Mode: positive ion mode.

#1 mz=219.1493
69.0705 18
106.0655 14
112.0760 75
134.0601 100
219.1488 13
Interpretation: Likely formula C13H18N2O ([M+H]+, ion C13H19N2O+). Retention time: 87 s.
Annotated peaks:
  69.0705 C5H9+
  106.0655 C7H8N+
  112.0760 C6H10NO+
  134.0601 C8H8NO+ loss of C5H11N
  219.1488 precursor
Structure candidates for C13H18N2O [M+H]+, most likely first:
  N-methyl-N-phenylpiperidine-1-carboxamide, CN(C(=O)N1CCCCC1)c1ccccc1 0.17
  none of these 0.83

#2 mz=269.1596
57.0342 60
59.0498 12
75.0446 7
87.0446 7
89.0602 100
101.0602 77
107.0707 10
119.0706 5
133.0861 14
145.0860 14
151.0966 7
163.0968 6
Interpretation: Likely formula C11H24O7 ([M+H]+, ion C11H25O7+). Retention time: 92 s.
Annotated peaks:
  57.0342 C3H5O+
  59.0498 C3H7O+
  75.0446 C3H7O2+
  87.0446 C4H7O2+
  89.0602 C4H9O2+
  101.0602 C5H9O2+
  107.0707 C4H11O3+
  119.0706 C5H11O3+
  133.0861 C6H13O3+
  145.0860 C7H13O3+
  151.0966 C6H15O4+
  163.0968 C7H15O4+
Structure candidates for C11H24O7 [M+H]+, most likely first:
  1,3-bis[2-(2-hydroxyethoxy)ethoxy]propan-2-ol, OCCOCCOCC(O)COCCOCCO 0.21
  2-[2-[2,3-bis(2-hydroxyethoxy)propoxy]ethoxy]ethanol, OCCOCCOCC(COCCO)OCCO 0.09
  2-[2-[1,3-bis(2-hydroxyethoxy)propan-2-yloxy]ethoxy]ethanol, OCCOCCOC(COCCO)COCCO 0.07
  OCCOCCOCC(CO)OCCOCCO (in silico) 0.03
  none of these 0.60

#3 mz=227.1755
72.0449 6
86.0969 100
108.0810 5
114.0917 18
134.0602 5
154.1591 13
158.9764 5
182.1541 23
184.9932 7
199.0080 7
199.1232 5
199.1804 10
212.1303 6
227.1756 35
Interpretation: Ion formula C12H23N2O2+; adduct and structure open. Likely class: Carboxylic acids and derivatives. Retention time: 85 s.
Annotated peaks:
  72.0449 C3H6NO+
  86.0969 C5H12N+
  108.0810 C7H10N+
  114.0917 C6H12NO+
  154.1591 C10H20N+ loss of C2H3NO2
  182.1541 C11H20NO+ loss of CH3NO
  199.1804 C11H23N2O+ loss of CO
  227.1756 precursor

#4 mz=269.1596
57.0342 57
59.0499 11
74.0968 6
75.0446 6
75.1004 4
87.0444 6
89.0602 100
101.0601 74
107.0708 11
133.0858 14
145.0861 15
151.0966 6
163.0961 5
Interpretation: Likely formula C11H24O7 ([M+H]+, ion C11H25O7+). Retention time: 86 s.
Annotated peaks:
  57.0342 C3H5O+
  59.0499 C3H7O+
  75.0446 C3H7O2+
  87.0444 C4H7O2+
  89.0602 C4H9O2+
  101.0601 C5H9O2+
  107.0708 C4H11O3+
  133.0858 C6H13O3+
  145.0861 C7H13O3+
  151.0966 C6H15O4+
  163.0961 C7H15O4+
Structure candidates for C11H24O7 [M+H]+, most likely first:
  1,3-bis[2-(2-hydroxyethoxy)ethoxy]propan-2-ol, OCCOCCOCC(O)COCCOCCO 0.21
  2-[2-[2,3-bis(2-hydroxyethoxy)propoxy]ethoxy]ethanol, OCCOCCOCC(COCCO)OCCO 0.09
  2-[2-[1,3-bis(2-hydroxyethoxy)propan-2-yloxy]ethoxy]ethanol, OCCOCCOC(COCCO)COCCO 0.07
  OCCOCCOCC(CO)OCCOCCO (in silico) 0.03
  none of these 0.60

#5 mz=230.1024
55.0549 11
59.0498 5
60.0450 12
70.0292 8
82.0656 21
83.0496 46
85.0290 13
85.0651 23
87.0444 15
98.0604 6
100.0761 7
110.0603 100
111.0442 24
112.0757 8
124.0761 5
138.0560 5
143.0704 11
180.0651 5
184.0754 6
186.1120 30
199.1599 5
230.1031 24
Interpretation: Ion formula C10H16NO5+; adduct and structure open. Retention time: 80 s.
Annotated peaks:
  55.0549 C4H7+
  59.0498 C3H7O+
  60.0450 C2H6NO+
  70.0292 C3H4NO+
  82.0656 C5H8N+
  83.0496 C5H7O+
  85.0290 C4H5O2+
  85.0651 C5H9O+
  87.0444 C4H7O2+
  98.0604 C5H8NO+
  100.0761 C5H10NO+
  110.0603 C6H8NO+
  111.0442 C6H7O2+
  112.0757 C6H10NO+
  124.0761 C7H10NO+
  138.0560 C7H8NO2+ loss of C3H8O3
  143.0704 C7H11O3+ loss of C3H5NO2
  180.0651 C9H10NO3+ loss of CH6O2
  230.1031 precursor

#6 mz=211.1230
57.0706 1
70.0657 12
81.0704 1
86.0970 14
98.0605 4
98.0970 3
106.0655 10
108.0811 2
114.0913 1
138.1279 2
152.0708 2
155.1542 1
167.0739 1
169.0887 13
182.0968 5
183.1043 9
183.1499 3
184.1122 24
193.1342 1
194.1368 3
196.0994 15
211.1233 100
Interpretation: Likely formula C14H14N2 ([M+H]+, ion C14H15N2+). Retention time: 84 s.
Annotated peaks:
  57.0706 C4H9+
  70.0657 C4H8N+
  81.0704 C6H9+
  106.0655 C7H8N+
  108.0811 C7H10N+
  169.0887 C12H11N+•
  182.0968 C13H12N+ loss of CH3N
  183.1043 C13H13N+•
  184.1122 C13H14N+ loss of HCN
  196.0994 C13H12N2+•
  211.1233 precursor
Structure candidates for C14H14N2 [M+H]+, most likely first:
  CN(c1ccccc1)c1ccc(C=N)cc1 (in silico) 0.10
  none of these 0.90

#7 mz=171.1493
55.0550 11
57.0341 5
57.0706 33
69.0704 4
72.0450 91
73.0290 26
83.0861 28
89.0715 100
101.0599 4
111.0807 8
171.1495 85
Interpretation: Likely formula C9H18N2O ([M+H]+, ion C9H19N2O+). Retention time: 91 s.
Annotated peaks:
  55.0550 C4H7+
  57.0341 C3H5O+
  57.0706 C4H9+
  69.0704 C5H9+
  72.0450 C3H6NO+ loss of C6H13N
  83.0861 C6H11+ loss of C3H8N2O
  89.0715 C3H9N2O+ loss of C6H10
  111.0807 C7H11O+ loss of C2H8N2
  171.1495 precursor
Structure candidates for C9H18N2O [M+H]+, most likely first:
  3-Cyclohexyl-1,1-dimethylurea, CN(C)C(=O)NC1CCCCC1 0.43
  none of these 0.57

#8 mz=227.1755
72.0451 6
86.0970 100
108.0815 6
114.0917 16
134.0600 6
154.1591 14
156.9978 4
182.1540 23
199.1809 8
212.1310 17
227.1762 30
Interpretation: Ion formula C12H23N2O2+; adduct and structure open. Likely class: Carboxylic acids and derivatives. Retention time: 90 s.
Annotated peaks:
  72.0451 C3H6NO+
  86.0970 C5H12N+
  108.0815 C7H10N+
  114.0917 C6H12NO+
  154.1591 C10H20N+ loss of C2H3NO2
  182.1540 C11H20NO+ loss of CH3NO
  199.1809 C11H23N2O+ loss of CO
  227.1762 precursor

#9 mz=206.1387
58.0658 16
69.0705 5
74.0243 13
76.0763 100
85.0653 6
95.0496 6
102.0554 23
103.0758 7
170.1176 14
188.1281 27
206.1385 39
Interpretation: C9H19NO4, seen as [M+H]+. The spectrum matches Dexpanthenol, CC(C)(CO)C(O)C(=O)NCCCO (MSI level 2). Class: Fatty Acyls. Retention time: 80 s.
Annotated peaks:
  58.0658 C3H8N+
  69.0705 C5H9+
  74.0243 C2H4NO2+
  76.0763 C3H10NO+
  85.0653 C5H9O+
  95.0496 C6H7O+
  102.0554 C4H8NO2+ (*C(=O)NCCCO)
  103.0758 C5H11O2+ (*C(O)C(C)(C)CO)
  170.1176 C9H16NO2+ loss of 2 H2O
  188.1281 C9H18NO3+ loss of H2O
  206.1385 precursor

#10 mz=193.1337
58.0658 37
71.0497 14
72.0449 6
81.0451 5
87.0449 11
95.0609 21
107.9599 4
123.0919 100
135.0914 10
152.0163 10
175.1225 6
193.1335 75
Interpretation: Ion formula C11H17N2O+; adduct and structure open. Retention time: 93 s.
Annotated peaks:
  58.0658 C3H8N+
  71.0497 C4H7O+
  72.0449 C3H6NO+
  81.0451 C4H5N2+
  95.0609 C5H7N2+ loss of C6H10O
  123.0919 C7H11N2+ loss of C4H6O
  135.0914 C8H11N2+ loss of C3H6O
  175.1225 C11H15N2+ loss of H2O
  193.1335 precursor

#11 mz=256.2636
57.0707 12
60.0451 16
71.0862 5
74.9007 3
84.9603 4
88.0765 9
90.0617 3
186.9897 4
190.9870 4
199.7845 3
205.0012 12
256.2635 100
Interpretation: Ion formula C16H34NO+; adduct and structure open. Retention time: 92 s.
Annotated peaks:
  57.0707 C4H9+
  60.0451 C2H6NO+
  71.0862 C5H11+
  88.0765 C4H10NO+
  256.2635 precursor
Structure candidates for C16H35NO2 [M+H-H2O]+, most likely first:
  Lauryldiethanolamine, CCCCCCCCCCCCN(CCO)CCO 0.30
  none of these 0.70

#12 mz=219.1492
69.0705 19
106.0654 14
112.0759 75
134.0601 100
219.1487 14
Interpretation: Likely formula C13H18N2O ([M+H]+, ion C13H19N2O+). Retention time: 81 s.
Annotated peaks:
  69.0705 C5H9+
  106.0654 C7H8N+
  112.0759 C6H10NO+
  134.0601 C8H8NO+ loss of C5H11N
  219.1487 precursor
Structure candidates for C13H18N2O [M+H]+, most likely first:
  N-methyl-N-phenylpiperidine-1-carboxamide, CN(C(=O)N1CCCCC1)c1ccccc1 0.17
  none of these 0.83

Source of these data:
Mass spectrometer: Q Exactive HF
Preparation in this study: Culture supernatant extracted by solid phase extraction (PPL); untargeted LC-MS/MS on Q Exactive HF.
This injection: material: culture supernatant; extract: solid phase extraction (PPL)
Data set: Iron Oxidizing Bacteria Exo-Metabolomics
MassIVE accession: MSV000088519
